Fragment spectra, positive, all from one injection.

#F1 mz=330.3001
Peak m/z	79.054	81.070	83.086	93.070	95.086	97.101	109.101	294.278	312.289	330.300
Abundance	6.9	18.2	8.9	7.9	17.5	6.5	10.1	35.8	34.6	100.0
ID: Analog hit: SPB 17:1;O2 | [M+H]+ | delta +44.0262 | +C2H4O. Likely C19H39NO3, observed as [M+H]+. The scaffold is a hypothesis. RT = 9.9 min

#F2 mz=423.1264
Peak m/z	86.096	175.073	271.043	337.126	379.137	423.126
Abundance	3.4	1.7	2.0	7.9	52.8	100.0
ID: Fragment formulas: 379.137 C17H24NaO8+, 337.126 C15H22NaO7+. Ion C18H24NaO10+, likely [M+Na]+ of C18H24O10; structure open. (p = 0.95). RT = 9.8 min

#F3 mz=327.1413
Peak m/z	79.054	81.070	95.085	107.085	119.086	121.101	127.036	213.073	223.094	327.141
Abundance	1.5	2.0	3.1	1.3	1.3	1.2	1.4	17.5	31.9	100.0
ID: Ion C14H24NaO7+, likely [M+Na]+ of C14H24O7; structure open. (p = 0.99). RT = 9.9 min.
Structure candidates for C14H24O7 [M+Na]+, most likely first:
  CCOC(=O)CC(C)OC(=O)CC(C)OC(=O)CC(C)O (0.44)
  none of these (0.56)

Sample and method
Organism or sample type: Solanum lycopersicum
MS platform: Q Exactive
Study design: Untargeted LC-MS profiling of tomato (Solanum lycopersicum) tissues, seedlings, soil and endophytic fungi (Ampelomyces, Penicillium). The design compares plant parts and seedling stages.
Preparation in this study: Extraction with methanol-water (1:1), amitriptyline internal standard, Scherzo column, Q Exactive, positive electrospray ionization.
This injection: extract: methanol-water (1:1); material: Seedling; time: 24h; method: Scherzo column, positive ESI, Q Exactive
Title: Tomato Endophyte Positive Mode
Keywords: Tomato, Endophyte
MassIVE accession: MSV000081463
